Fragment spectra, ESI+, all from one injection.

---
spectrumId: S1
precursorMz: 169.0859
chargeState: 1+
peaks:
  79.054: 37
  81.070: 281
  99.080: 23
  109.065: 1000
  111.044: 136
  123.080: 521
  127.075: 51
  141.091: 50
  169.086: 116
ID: Composition C9H13O3+; not identified further. (p = 1.00). RT = 306 s.
Assigned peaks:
m/z 81.070 C6H9+ (C3H4O3 lost)
m/z 109.065 C7H9O+ (C2H4O2 lost)
m/z 111.044 C6H7O2+ (C3H6O lost)
m/z 123.080 C8H11O+ (CH2O2 lost)
m/z 127.075 C7H11O2+ (C2H2O lost)
m/z 141.091 C8H13O2+ (CO lost)
m/z 169.086 C9H13O3+ (precursor)

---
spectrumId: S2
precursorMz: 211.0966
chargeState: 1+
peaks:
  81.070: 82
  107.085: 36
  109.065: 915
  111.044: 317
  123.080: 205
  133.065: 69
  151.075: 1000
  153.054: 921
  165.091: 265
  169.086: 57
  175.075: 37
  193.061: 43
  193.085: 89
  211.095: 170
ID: C11H15O4+; most likely C11H14O4 as [M+H]+. No structure assigned. (p = 0.96). RT = 276 s.
Assigned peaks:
m/z 81.070 C6H9+
m/z 109.065 C7H9O+
m/z 111.044 C6H7O2+
m/z 123.080 C8H11O+ (C3H4O3 lost)
m/z 133.065 C9H9O+ (C2H6O3 lost)
m/z 151.075 C9H11O2+ (C2H4O2 lost)
m/z 153.054 C8H9O3+ (C3H6O lost)
m/z 165.091 C10H13O2+ (CH2O2 lost)
m/z 169.086 C9H13O3+ (C2H2O lost)
m/z 193.085 C11H13O3+ (H2O lost)
m/z 211.095 C11H15O4+ (precursor)

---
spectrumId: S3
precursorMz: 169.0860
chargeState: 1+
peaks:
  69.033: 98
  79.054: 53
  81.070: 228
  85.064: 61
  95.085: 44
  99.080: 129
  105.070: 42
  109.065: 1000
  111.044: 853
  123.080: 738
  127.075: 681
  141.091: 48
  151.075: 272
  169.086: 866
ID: Level 3: related to the [M+H-H2O]+ ion of 3-hydroxy-4,6-nonadienoic acid, CCC=CC=CC(O)CC(=O)O, with +O (+15.9949 Da). That gives C9H13O3+. The scaffold is a hypothesis. RT = 273 s.
Assigned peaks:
m/z 69.033 C4H5O+
m/z 79.054 C6H7+ (C3H6O3 lost)
m/z 81.070 C6H9+ (C3H4O3 lost)
m/z 105.070 C8H9+ (CH2O2 + H2O lost)
m/z 109.065 C7H9O+ (C2H4O2 lost)
m/z 111.044 C6H7O2+ (C3H6O lost)
m/z 123.080 C8H11O+ (CH2O2 lost)
m/z 127.075 C7H11O2+ (C2H2O lost)
m/z 151.075 C9H11O2+ (H2O lost)
m/z 169.086 C9H13O3+ (precursor)

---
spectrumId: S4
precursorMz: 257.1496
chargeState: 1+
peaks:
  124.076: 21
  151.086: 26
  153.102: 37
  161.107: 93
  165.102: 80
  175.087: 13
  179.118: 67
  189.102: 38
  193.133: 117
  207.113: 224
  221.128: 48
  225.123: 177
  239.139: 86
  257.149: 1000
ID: C12H21N2O4+; most likely C12H20N2O4 as [M+H]+. No structure assigned. (p = 0.99). RT = 287 s.
Assigned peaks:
m/z 124.076 C7H10NO+
m/z 151.086 C8H11N2O+
m/z 153.102 C8H13N2O+
m/z 161.107 C10H13N2+ (C2H8O4 lost)
m/z 165.102 C9H13N2O+ (C3H8O3 lost)
m/z 175.087 C10H11N2O+ (C2H10O3 lost)
m/z 179.118 C10H15N2O+ (C2H6O3 lost)
m/z 189.102 C11H13N2O+ (CH8O3 lost)
m/z 193.133 C11H17N2O+ (CH2O2 + H2O lost)
m/z 207.113 C11H15N2O2+ (CH6O2 lost)
m/z 221.128 C12H17N2O2+ (2 H2O lost)
m/z 225.123 C11H17N2O3+ (CH4O lost)
m/z 239.139 C12H19N2O3+ (H2O lost)
m/z 257.149 C12H21N2O4+ (precursor)

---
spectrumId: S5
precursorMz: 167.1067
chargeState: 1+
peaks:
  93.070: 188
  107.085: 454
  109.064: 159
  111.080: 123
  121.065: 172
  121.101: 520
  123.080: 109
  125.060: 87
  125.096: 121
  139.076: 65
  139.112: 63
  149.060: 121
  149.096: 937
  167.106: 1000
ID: Composition C10H15O2+; not identified further. (p = 1.00). RT = 247 s.
Assigned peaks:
m/z 93.070 C7H9+ (C3H6O2 lost)
m/z 107.085 C8H11+ (C2H4O2 lost)
m/z 109.064 C7H9O+ (C3H6O lost)
m/z 111.080 C7H11O+ (C3H4O lost)
m/z 121.065 C8H9O+ (C2H6O lost)
m/z 121.101 C9H13+ (CH2O2 lost)
m/z 123.080 C8H11O+ (C2H4O lost)
m/z 125.060 C7H9O2+ (C3H6 lost)
m/z 125.096 C8H13O+ (C2H2O lost)
m/z 139.076 C8H11O2+ (C2H4 lost)
m/z 139.112 C9H15O+ (CO lost)
m/z 149.096 C10H13O+ (H2O lost)
m/z 167.106 C10H15O2+ (precursor)

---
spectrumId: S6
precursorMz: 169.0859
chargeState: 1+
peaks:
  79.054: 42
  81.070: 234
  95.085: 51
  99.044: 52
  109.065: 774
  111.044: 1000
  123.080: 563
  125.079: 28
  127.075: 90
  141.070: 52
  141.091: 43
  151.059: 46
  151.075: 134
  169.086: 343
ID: C9H13O3+; most likely C9H12O3 as [M+H]+. No structure assigned. (p = 0.80). RT = 258 s.
Assigned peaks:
m/z 79.054 C6H7+ (C3H6O3 lost)
m/z 81.070 C6H9+ (C3H4O3 lost)
m/z 95.085 C7H11+ (C2H2O3 lost)
m/z 99.044 C5H7O2+ (C4H6O lost)
m/z 109.065 C7H9O+ (C2H4O2 lost)
m/z 111.044 C6H7O2+ (C3H6O lost)
m/z 123.080 C8H11O+ (CH2O2 lost)
m/z 127.075 C7H11O2+ (C2H2O lost)
m/z 141.091 C8H13O2+ (CO lost)
m/z 151.075 C9H11O2+ (H2O lost)
m/z 169.086 C9H13O3+ (precursor)
Candidates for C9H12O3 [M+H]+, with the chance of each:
3-methyl-2-(3-oxobutyl)-2H-furan-5-one, CC(=O)CCC1OC(=O)C=C1C, p=0.08
3,5-dimethyl-5-(2-oxopropyl)furan-2-one, CC(=O)CC1(C)C=C(C)C(=O)O1, p=0.05
CC(=O)CCC1=C(C)COC1=O (in silico), p=0.04
none of these, p=0.83

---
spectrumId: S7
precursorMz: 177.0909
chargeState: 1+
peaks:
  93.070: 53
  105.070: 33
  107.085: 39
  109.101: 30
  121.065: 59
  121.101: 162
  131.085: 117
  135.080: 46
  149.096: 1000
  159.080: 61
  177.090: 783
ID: Composition C11H13O2+; not identified further. (p = 1.00). RT = 295 s.
Assigned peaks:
m/z 93.070 C7H9+ (C4H4O2 lost)
m/z 121.065 C8H9O+ (C3H4O lost)
m/z 121.101 C9H13+ (C2O2 lost)
m/z 131.085 C10H11+ (CH2O2 lost)
m/z 135.080 C9H11O+ (C2H2O lost)
m/z 149.096 C10H13O+ (CO lost)
m/z 159.080 C11H11O+ (H2O lost)
m/z 177.090 C11H13O2+ (precursor)

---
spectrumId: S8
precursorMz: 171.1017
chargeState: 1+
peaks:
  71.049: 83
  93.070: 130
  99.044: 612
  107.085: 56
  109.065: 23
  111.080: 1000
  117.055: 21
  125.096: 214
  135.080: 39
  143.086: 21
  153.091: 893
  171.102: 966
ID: Composition C9H15O3+; not identified further. (p = 1.00). RT = 301 s.
Assigned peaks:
m/z 71.049 C4H7O+
m/z 93.070 C7H9+ (C2H6O3 lost)
m/z 99.044 C5H7O2+ (C4H8O lost)
m/z 107.085 C8H11+ (CH2O2 + H2O lost)
m/z 111.080 C7H11O+ (C2H4O2 lost)
m/z 125.096 C8H13O+ (CH2O2 lost)
m/z 153.091 C9H13O2+ (H2O lost)
m/z 171.102 C9H15O3+ (precursor)

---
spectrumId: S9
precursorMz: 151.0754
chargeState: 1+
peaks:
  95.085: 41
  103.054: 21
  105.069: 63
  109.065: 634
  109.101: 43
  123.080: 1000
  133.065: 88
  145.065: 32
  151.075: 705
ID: Composition C9H11O2+; not identified further. (p = 1.00). RT = 268 s.
Assigned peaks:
m/z 95.085 C7H11+ (C2O2 lost)
m/z 105.069 C8H9+ (CH2O2 lost)
m/z 109.065 C7H9O+ (C2H2O lost)
m/z 123.080 C8H11O+ (CO lost)
m/z 133.065 C9H9O+ (H2O lost)
m/z 151.075 C9H11O2+ (precursor)

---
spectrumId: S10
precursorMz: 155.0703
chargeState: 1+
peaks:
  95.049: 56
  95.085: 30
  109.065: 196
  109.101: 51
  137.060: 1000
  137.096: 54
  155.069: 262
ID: C8H11O3+; most likely C8H10O3 as [M+H]+. No structure assigned. (p = 0.89). RT = 288 s.
Assigned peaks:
m/z 95.049 C6H7O+ (C2H4O2 lost)
m/z 109.065 C7H9O+ (CH2O2 lost)
m/z 137.060 C8H9O2+ (H2O lost)
m/z 155.069 C8H11O3+ (precursor)

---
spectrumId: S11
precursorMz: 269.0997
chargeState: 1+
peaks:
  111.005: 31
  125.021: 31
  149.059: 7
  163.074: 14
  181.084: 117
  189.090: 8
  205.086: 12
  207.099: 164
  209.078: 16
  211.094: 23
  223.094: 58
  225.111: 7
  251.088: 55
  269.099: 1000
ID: C11H18NaO6+; most likely C11H18O6 as [M+Na]+. No structure assigned. (p = 0.98). RT = 222 s.
Assigned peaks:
m/z 111.005 C3H4NaO3+
m/z 125.021 C4H6NaO3+
m/z 149.059 C9H9O2+
m/z 163.074 C10H11O2+
m/z 181.084 C8H14NaO3+ (C3H4O3 lost)
m/z 207.099 C10H16NaO3+ (CH2O3 lost)
m/z 209.078 C9H14NaO4+ (C2H4O2 lost)
m/z 211.094 C9H16NaO4+ (C2H2O2 lost)
m/z 223.094 C10H16NaO4+ (CH2O2 lost)
m/z 251.088 C11H16NaO5+ (H2O lost)
m/z 269.099 C11H18NaO6+ (precursor)

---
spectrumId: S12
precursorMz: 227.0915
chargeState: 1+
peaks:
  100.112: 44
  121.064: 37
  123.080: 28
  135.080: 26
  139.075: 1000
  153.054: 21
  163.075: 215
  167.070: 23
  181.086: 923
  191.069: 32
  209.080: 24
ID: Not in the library, but it fragments like 46-dimethylcurvulinic acid (CC(=O)c1c(O)c(C)c(O)c(C)c1CC(=O)O) offset by -12.0000 = -C. That gives C11H14O5 ([M+H]+). The link is tentative. RT = 261 s.
Assigned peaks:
m/z 121.064 C8H9O+
m/z 123.080 C8H11O+
m/z 135.080 C9H11O+ (C2H4O4 lost)
m/z 139.075 C8H11O2+ (C3H4O3 lost)
m/z 163.075 C10H11O2+ (CH2O2 + H2O lost)
m/z 181.086 C10H13O3+ (CH2O2 lost)
m/z 191.069 C11H11O3+ (2 H2O lost)
m/z 209.080 C11H13O4+ (H2O lost)

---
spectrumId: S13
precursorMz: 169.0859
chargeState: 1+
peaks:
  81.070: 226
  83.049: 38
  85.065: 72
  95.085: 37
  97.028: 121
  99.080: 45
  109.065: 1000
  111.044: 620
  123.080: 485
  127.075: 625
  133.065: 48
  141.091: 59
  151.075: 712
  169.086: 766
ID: Level 3: related to the [M+H-H2O]+ ion of 3-hydroxy-4,6-nonadienoic acid, CCC=CC=CC(O)CC(=O)O, with +O (+15.9949 Da). Ion formula C9H13O3+. The scaffold is a hypothesis. RT = 283 s.
Assigned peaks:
m/z 81.070 C6H9+ (C3H4O3 lost)
m/z 83.049 C5H7O+ (C4H6O2 lost)
m/z 109.065 C7H9O+ (C2H4O2 lost)
m/z 111.044 C6H7O2+ (C3H6O lost)
m/z 123.080 C8H11O+ (CH2O2 lost)
m/z 127.075 C7H11O2+ (C2H2O lost)
m/z 133.065 C9H9O+ (2 H2O lost)
m/z 151.075 C9H11O2+ (H2O lost)
m/z 169.086 C9H13O3+ (precursor)

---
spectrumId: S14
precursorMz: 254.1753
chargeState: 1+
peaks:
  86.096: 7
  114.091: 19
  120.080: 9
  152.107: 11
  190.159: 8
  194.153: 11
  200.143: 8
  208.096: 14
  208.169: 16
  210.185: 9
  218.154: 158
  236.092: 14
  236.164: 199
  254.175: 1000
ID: C14H24NO3+; most likely C14H23NO3 as [M+H]+. No structure assigned. (p = 0.84). RT = 231 s.
Assigned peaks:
m/z 114.091 C6H12NO+
m/z 120.080 C8H10N+
m/z 152.107 C9H14NO+
m/z 194.153 C12H20NO+ (C2H4O2 lost)
m/z 208.169 C13H22NO+ (CH2O2 lost)
m/z 210.185 C13H24NO+ (CO2 lost)
m/z 218.154 C14H20NO+ (2 H2O lost)
m/z 236.164 C14H22NO2+ (H2O lost)
m/z 254.175 C14H24NO3+ (precursor)

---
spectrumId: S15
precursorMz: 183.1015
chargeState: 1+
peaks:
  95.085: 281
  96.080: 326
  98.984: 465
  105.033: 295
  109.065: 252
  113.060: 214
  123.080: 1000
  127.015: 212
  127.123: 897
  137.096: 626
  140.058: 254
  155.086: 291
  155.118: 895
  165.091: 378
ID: Composition C10H15O3+; not identified further. (p = 1.00). RT = 235 s.
Assigned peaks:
m/z 95.085 C7H11+ (C3H4O3 lost)
m/z 105.033 C7H5O+ (C3H10O2 lost)
m/z 109.065 C7H9O+ (C3H6O2 lost)
m/z 113.060 C6H9O2+ (C4H6O lost)
m/z 123.080 C8H11O+ (C2H4O2 lost)
m/z 137.096 C9H13O+ (CH2O2 lost)
m/z 165.091 C10H13O2+ (H2O lost)

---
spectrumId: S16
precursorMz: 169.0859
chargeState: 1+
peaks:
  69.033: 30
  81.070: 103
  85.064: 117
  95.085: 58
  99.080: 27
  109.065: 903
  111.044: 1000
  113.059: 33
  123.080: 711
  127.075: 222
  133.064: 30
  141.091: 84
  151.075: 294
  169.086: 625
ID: Level 3: related to the [M+H-H2O]+ ion of 3-hydroxy-4,6-nonadienoic acid, CCC=CC=CC(O)CC(=O)O, with +O (+15.9949 Da). That gives C9H13O3+. The formula is firmer than the structure. RT = 292 s.
Assigned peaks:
m/z 69.033 C4H5O+
m/z 81.070 C6H9+ (C3H4O3 lost)
m/z 109.065 C7H9O+ (C2H4O2 lost)
m/z 111.044 C6H7O2+ (C3H6O lost)
m/z 123.080 C8H11O+ (CH2O2 lost)
m/z 127.075 C7H11O2+ (C2H2O lost)
m/z 133.064 C9H9O+ (2 H2O lost)
m/z 151.075 C9H11O2+ (H2O lost)
m/z 169.086 C9H13O3+ (precursor)

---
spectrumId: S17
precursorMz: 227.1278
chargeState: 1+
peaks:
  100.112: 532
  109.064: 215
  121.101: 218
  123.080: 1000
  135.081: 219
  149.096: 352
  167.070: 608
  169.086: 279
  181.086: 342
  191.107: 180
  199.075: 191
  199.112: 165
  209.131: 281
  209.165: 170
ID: Composition C12H19O4+; not identified further. (p = 0.98). RT = 275 s.
Assigned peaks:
m/z 109.064 C7H9O+
m/z 121.101 C9H13+
m/z 123.080 C8H11O+
m/z 135.081 C9H11O+ (C3H8O3 lost)
m/z 149.096 C10H13O+ (C2H6O3 lost)
m/z 167.070 C9H11O3+ (C3H8O lost)
m/z 169.086 C9H13O3+ (C3H6O lost)
m/z 181.086 C10H13O3+ (C2H6O lost)

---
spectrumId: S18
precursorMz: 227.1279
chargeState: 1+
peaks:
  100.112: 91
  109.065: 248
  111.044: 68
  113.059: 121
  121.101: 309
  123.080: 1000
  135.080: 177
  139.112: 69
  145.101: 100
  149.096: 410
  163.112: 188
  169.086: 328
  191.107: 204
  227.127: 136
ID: Composition C12H19O4+; not identified further. (p = 1.00). RT = 247 s.
Assigned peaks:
m/z 109.065 C7H9O+
m/z 111.044 C6H7O2+
m/z 113.059 C6H9O2+
m/z 121.101 C9H13+
m/z 123.080 C8H11O+
m/z 135.080 C9H11O+ (C3H8O3 lost)
m/z 139.112 C9H15O+ (C3H4O3 lost)
m/z 145.101 C11H13+ (CH6O4 lost)
m/z 149.096 C10H13O+ (C2H6O3 lost)
m/z 163.112 C11H15O+ (CH2O2 + H2O lost)
m/z 169.086 C9H13O3+ (C3H6O lost)
m/z 191.107 C12H15O2+ (2 H2O lost)
m/z 227.127 C12H19O4+ (precursor)

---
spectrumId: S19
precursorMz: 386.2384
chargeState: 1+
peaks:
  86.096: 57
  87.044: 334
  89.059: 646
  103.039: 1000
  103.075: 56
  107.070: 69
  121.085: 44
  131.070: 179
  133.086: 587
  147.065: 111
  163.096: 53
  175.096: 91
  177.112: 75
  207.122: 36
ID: C16H36NO9+; most likely C16H32O9 as [M+NH4]+. No structure assigned. (p = 0.98). RT = 279 s.
Assigned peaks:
m/z 87.044 C4H7O2+
m/z 89.059 C4H9O2+
m/z 103.039 C4H7O3+
m/z 103.075 C5H11O2+
m/z 107.070 C4H11O3+
m/z 121.085 C5H13O3+
m/z 131.070 C6H11O3+
m/z 133.086 C6H13O3+
m/z 147.065 C6H11O4+
m/z 163.096 C7H15O4+
m/z 175.096 C8H15O4+
m/z 177.112 C8H17O4+
Candidates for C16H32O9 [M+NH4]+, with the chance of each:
CCOC(=O)COCCOCCOCCOCCOCCOCCO, p=0.47
COC(=O)CCOCCOCCOCCOCCOCCOCCO, p=0.04
OCCOCCOCCOC=COCCOCCOCCOCCO (in silico), p=0.03
none of these, p=0.46

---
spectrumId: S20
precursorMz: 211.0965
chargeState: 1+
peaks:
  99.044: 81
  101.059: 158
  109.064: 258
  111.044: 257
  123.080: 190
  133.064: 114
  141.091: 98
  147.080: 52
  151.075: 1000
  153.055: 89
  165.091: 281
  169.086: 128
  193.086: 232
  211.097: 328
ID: C11H15O4+; most likely C11H14O4 as [M+H]+. No structure assigned. (p = 0.91). RT = 267 s.
Assigned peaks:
m/z 99.044 C5H7O2+
m/z 101.059 C5H9O2+
m/z 109.064 C7H9O+
m/z 111.044 C6H7O2+
m/z 123.080 C8H11O+ (C3H4O3 lost)
m/z 133.064 C9H9O+ (C2H6O3 lost)
m/z 141.091 C8H13O2+ (C3H2O2 lost)
m/z 147.080 C10H11O+ (CH2O2 + H2O lost)
m/z 151.075 C9H11O2+ (C2H4O2 lost)
m/z 153.055 C8H9O3+ (C3H6O lost)
m/z 165.091 C10H13O2+ (CH2O2 lost)
m/z 169.086 C9H13O3+ (C2H2O lost)
m/z 193.086 C11H13O3+ (H2O lost)
m/z 211.097 C11H15O4+ (precursor)

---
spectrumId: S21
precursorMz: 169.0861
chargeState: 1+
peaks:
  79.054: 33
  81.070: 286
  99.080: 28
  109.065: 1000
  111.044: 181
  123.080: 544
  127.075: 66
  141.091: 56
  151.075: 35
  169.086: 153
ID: C9H13O3+; most likely C9H12O3 as [M+H]+. No structure assigned. (p = 0.83). RT = 304 s.
Assigned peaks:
m/z 81.070 C6H9+ (C3H4O3 lost)
m/z 109.065 C7H9O+ (C2H4O2 lost)
m/z 111.044 C6H7O2+ (C3H6O lost)
m/z 123.080 C8H11O+ (CH2O2 lost)
m/z 127.075 C7H11O2+ (C2H2O lost)
m/z 141.091 C8H13O2+ (CO lost)
m/z 169.086 C9H13O3+ (precursor)
Candidates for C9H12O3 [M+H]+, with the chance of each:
3-methyl-2-(3-oxobutyl)-2H-furan-5-one, CC(=O)CCC1OC(=O)C=C1C, p=0.14
3,5-dimethyl-5-(2-oxopropyl)furan-2-one, CC(=O)CC1(C)C=C(C)C(=O)O1, p=0.14
CC(=O)CCC1=C(C)COC1=O (in silico), p=0.05
none of these, p=0.67

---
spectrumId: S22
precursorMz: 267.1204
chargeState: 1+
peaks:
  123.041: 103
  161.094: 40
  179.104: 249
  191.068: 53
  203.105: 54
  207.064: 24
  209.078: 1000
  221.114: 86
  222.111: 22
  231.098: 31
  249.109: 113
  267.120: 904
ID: C12H20NaO5+; most likely C12H20O5 as [M+Na]+. No structure assigned. (p = 0.90). RT = 273 s.
Assigned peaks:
m/z 123.041 C5H8NaO2+
m/z 161.094 C9H14NaO+
m/z 179.104 C9H16NaO2+ (C3H4O3 lost)
m/z 191.068 C9H12NaO3+ (C3H8O2 lost)
m/z 203.105 C11H16NaO2+ (CH2O2 + H2O lost)
m/z 209.078 C9H14NaO4+ (C3H6O lost)
m/z 221.114 C11H18NaO3+ (CH2O2 lost)
m/z 249.109 C12H18NaO4+ (H2O lost)
m/z 267.120 C12H20NaO5+ (precursor)

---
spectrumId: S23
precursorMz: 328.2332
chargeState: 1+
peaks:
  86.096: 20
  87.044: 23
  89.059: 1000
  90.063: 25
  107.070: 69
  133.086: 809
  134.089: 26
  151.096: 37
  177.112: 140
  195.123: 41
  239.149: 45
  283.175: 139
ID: C14H34NO7+; most likely C14H30O7 as [M+NH4]+. No structure assigned. (p = 0.95). RT = 224 s.
Assigned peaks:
m/z 89.059 C4H9O2+
m/z 107.070 C4H11O3+
m/z 133.086 C6H13O3+
m/z 177.112 C8H17O4+
m/z 195.123 C8H19O5+
m/z 239.149 C10H23O6+ (C4H11NO lost)
m/z 283.175 C12H27O7+ (C2H7N lost)
Candidates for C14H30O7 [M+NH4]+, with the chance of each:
CCOCCOCCOCCOCCOCCOCCO, p=0.48
CCC(O)COCCOCCOCCOCCOCCO, p=0.03
none of these, p=0.49

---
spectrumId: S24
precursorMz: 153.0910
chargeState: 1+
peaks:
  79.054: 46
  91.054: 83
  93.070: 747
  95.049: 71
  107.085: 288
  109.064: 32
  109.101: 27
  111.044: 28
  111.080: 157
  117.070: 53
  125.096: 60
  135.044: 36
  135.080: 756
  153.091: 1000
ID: Composition C9H13O2+; not identified further. (p = 1.00). RT = 292 s.
Assigned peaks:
m/z 79.054 C6H7+ (C3H6O2 lost)
m/z 91.054 C7H7+ (C2H6O2 lost)
m/z 93.070 C7H9+ (C2H4O2 lost)
m/z 95.049 C6H7O+ (C3H6O lost)
m/z 107.085 C8H11+ (CH2O2 lost)
m/z 109.064 C7H9O+ (C2H4O lost)
m/z 111.080 C7H11O+ (C2H2O lost)
m/z 117.070 C9H9+ (2 H2O lost)
m/z 125.096 C8H13O+ (CO lost)
m/z 135.080 C9H11O+ (H2O lost)
m/z 153.091 C9H13O2+ (precursor)

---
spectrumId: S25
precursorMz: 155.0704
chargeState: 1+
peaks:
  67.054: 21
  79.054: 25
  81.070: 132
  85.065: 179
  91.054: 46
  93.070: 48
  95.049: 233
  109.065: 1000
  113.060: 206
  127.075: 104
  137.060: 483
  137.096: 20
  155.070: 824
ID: Composition C8H11O3+; not identified further. (p = 0.99). RT = 245 s.
Assigned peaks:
m/z 81.070 C6H9+ (C2H2O3 lost)
m/z 85.065 C5H9O+ (C3H2O2 lost)
m/z 91.054 C7H7+ (CH2O2 + H2O lost)
m/z 93.070 C7H9+ (CH2O3 lost)
m/z 95.049 C6H7O+ (C2H4O2 lost)
m/z 109.065 C7H9O+ (CH2O2 lost)
m/z 113.060 C6H9O2+ (C2H2O lost)
m/z 127.075 C7H11O2+ (CO lost)
m/z 137.060 C8H9O2+ (H2O lost)
m/z 155.070 C8H11O3+ (precursor)

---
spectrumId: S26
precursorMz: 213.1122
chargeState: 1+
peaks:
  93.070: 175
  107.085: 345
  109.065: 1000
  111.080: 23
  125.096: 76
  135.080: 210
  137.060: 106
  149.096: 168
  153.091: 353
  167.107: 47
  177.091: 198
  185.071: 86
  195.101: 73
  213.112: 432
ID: Composition C11H17O4+; not identified further. (p = 1.00). RT = 290 s.
Assigned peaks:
m/z 93.070 C7H9+
m/z 107.085 C8H11+
m/z 109.065 C7H9O+
m/z 125.096 C8H13O+ (C3H4O3 lost)
m/z 135.080 C9H11O+ (C2H6O3 lost)
m/z 137.060 C8H9O2+ (C3H8O2 lost)
m/z 149.096 C10H13O+ (CH2O2 + H2O lost)
m/z 153.091 C9H13O2+ (C2H4O2 lost)
m/z 167.107 C10H15O2+ (CH2O2 lost)
m/z 177.091 C11H13O2+ (2 H2O lost)
m/z 195.101 C11H15O3+ (H2O lost)
m/z 213.112 C11H17O4+ (precursor)

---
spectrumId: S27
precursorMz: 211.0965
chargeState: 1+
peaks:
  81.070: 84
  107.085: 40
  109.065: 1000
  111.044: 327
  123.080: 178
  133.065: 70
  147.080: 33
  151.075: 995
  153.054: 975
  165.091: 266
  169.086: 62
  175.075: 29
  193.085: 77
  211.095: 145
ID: C11H15O4+; most likely C11H14O4 as [M+H]+. No structure assigned. (p = 0.96). RT = 274 s.
Assigned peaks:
m/z 81.070 C6H9+
m/z 107.085 C8H11+
m/z 109.065 C7H9O+
m/z 111.044 C6H7O2+
m/z 123.080 C8H11O+ (C3H4O3 lost)
m/z 133.065 C9H9O+ (C2H6O3 lost)
m/z 151.075 C9H11O2+ (C2H4O2 lost)
m/z 153.054 C8H9O3+ (C3H6O lost)
m/z 165.091 C10H13O2+ (CH2O2 lost)
m/z 169.086 C9H13O3+ (C2H2O lost)
m/z 193.085 C11H13O3+ (H2O lost)
m/z 211.095 C11H15O4+ (precursor)

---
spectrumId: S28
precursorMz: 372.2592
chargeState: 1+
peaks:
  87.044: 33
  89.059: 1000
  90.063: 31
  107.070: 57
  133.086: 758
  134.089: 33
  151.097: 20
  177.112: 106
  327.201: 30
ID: C16H38NO8+; most likely C16H34O8 as [M+NH4]+. No structure assigned. (p = 0.99). RT = 271 s.
Assigned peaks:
m/z 89.059 C4H9O2+
m/z 107.070 C4H11O3+
m/z 133.086 C6H13O3+
m/z 177.112 C8H17O4+
Candidates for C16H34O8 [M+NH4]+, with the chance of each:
CCOCCOCCOCCOCCOCCOCCOCCO, p=0.30
none of these, p=0.70

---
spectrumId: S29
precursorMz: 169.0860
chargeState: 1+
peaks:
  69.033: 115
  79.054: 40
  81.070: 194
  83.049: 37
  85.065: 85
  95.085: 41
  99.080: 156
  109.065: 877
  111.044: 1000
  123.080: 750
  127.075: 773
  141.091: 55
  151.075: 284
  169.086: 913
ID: Composition C9H13O3+; not identified further. (p = 1.00). RT = 272 s.
Assigned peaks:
m/z 69.033 C4H5O+
m/z 79.054 C6H7+ (C3H6O3 lost)
m/z 81.070 C6H9+ (C3H4O3 lost)
m/z 85.065 C5H9O+ (C4H4O2 lost)
m/z 95.085 C7H11+ (C2H2O3 lost)
m/z 99.080 C6H11O+ (C3H2O2 lost)
m/z 109.065 C7H9O+ (C2H4O2 lost)
m/z 111.044 C6H7O2+ (C3H6O lost)
m/z 123.080 C8H11O+ (CH2O2 lost)
m/z 127.075 C7H11O2+ (C2H2O lost)
m/z 141.091 C8H13O2+ (CO lost)
m/z 151.075 C9H11O2+ (H2O lost)
m/z 169.086 C9H13O3+ (precursor)

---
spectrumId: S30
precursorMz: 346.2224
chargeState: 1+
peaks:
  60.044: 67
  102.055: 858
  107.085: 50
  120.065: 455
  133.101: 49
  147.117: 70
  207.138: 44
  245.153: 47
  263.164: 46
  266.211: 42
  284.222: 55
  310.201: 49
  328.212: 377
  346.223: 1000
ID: C17H32NO6+; most likely C17H31NO6 as [M+H]+. No structure assigned. (p = 0.74). RT = 313 s.
Assigned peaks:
m/z 60.044 C2H6NO+
m/z 102.055 C4H8NO2+
m/z 107.085 C8H11+
m/z 120.065 C4H10NO3+
m/z 133.101 C10H13+
m/z 147.117 C11H15+
m/z 245.153 C16H21O2+
m/z 263.164 C16H23O3+ (CH9NO3 lost)
m/z 266.211 C16H28NO2+ (CH4O4 lost)
m/z 284.222 C16H30NO3+ (CH2O3 lost)
m/z 310.201 C17H28NO4+ (2 H2O lost)
m/z 328.212 C17H30NO5+ (H2O lost)
m/z 346.223 C17H32NO6+ (precursor)

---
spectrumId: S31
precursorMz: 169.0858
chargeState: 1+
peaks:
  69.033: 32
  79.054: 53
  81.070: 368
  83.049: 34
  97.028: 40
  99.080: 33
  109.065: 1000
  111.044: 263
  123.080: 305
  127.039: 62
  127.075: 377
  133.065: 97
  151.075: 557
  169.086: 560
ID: Composition C9H13O3+; not identified further. (p = 1.00). RT = 281 s.
Assigned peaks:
m/z 79.054 C6H7+ (C3H6O3 lost)
m/z 81.070 C6H9+ (C3H4O3 lost)
m/z 97.028 C5H5O2+ (C4H8O lost)
m/z 109.065 C7H9O+ (C2H4O2 lost)
m/z 111.044 C6H7O2+ (C3H6O lost)
m/z 123.080 C8H11O+ (CH2O2 lost)
m/z 127.039 C6H7O3+ (C3H6 lost)
m/z 127.075 C7H11O2+ (C2H2O lost)
m/z 133.065 C9H9O+ (2 H2O lost)
m/z 151.075 C9H11O2+ (H2O lost)
m/z 169.086 C9H13O3+ (precursor)
Candidates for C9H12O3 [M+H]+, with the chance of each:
3-methyl-2-(3-oxobutyl)-2H-furan-5-one, CC(=O)CCC1OC(=O)C=C1C, p=0.09
Epoxyoxophorone, CC1(C)CC(=O)C2OC2(C)C1=O, p=0.04
2-(3-oxobutyl)cyclopentane-1,3-dione, CC(=O)CCC1C(=O)CCC1=O, p=0.03
CC(=O)CCC1=C(C)COC1=O (in silico), p=0.03
none of these, p=0.81

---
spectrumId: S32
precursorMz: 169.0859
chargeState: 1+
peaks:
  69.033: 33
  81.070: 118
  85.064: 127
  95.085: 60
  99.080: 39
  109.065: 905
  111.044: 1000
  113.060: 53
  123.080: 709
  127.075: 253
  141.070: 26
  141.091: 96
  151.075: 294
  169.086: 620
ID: Composition C9H13O3+; not identified further. (p = 1.00). RT = 293 s.
Assigned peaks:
m/z 81.070 C6H9+ (C3H4O3 lost)
m/z 85.064 C5H9O+ (C4H4O2 lost)
m/z 95.085 C7H11+ (C2H2O3 lost)
m/z 109.065 C7H9O+ (C2H4O2 lost)
m/z 111.044 C6H7O2+ (C3H6O lost)
m/z 113.060 C6H9O2+ (C3H4O lost)
m/z 123.080 C8H11O+ (CH2O2 lost)
m/z 127.075 C7H11O2+ (C2H2O lost)
m/z 141.091 C8H13O2+ (CO lost)
m/z 151.075 C9H11O2+ (H2O lost)
m/z 169.086 C9H13O3+ (precursor)
Candidates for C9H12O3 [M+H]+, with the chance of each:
3-methyl-2-(3-oxobutyl)-2H-furan-5-one, CC(=O)CCC1OC(=O)C=C1C, p=0.09
Epoxyoxophorone, CC1(C)CC(=O)C2OC2(C)C1=O, p=0.04
2-(3-oxobutyl)cyclopentane-1,3-dione, CC(=O)CCC1C(=O)CCC1=O, p=0.03
CC(=O)CCC1=C(C)COC1=O (in silico), p=0.03
none of these, p=0.81

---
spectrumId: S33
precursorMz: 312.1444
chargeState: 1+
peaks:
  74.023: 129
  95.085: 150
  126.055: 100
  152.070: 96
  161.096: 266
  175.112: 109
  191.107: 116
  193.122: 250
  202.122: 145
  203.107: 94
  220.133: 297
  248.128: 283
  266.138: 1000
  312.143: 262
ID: C15H21NO6, seen as [M+H]+. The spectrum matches 3-Pyrrolidineacetic acid, 2-carboxy-4-[(1Z,3E,5R)-5-carboxy-1-methyl-1,3-hexadien-1-yl]-, (2S,3S,4S)-, CC(=CC=CC(C)C(=O)O)C1CNC(C(=O)O)C1CC(=O)O (MSI level 2). RT = 261 s.
Assigned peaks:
m/z 95.085 C7H11+
m/z 126.055 C6H8NO2+
m/z 152.070 C8H10NO2+
m/z 161.096 C11H13O+
m/z 175.112 C12H15O+
m/z 191.107 C12H15O2+
m/z 193.122 C12H17O2+
m/z 202.122 C13H16NO+
m/z 203.107 C13H15O2+
m/z 220.133 C13H18NO2+ (C2H4O4 lost)
m/z 248.128 C14H18NO3+ (CH2O2 + H2O lost)
m/z 266.138 C14H20NO4+ (CH2O2 lost)
m/z 312.143 C15H22NO6+ (precursor)

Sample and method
MS platform: LTQ Orbitrap Elite
Run type: blank
Title: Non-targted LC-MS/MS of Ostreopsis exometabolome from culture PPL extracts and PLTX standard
Keywords: Ostreopsis, DOM, exometabolome
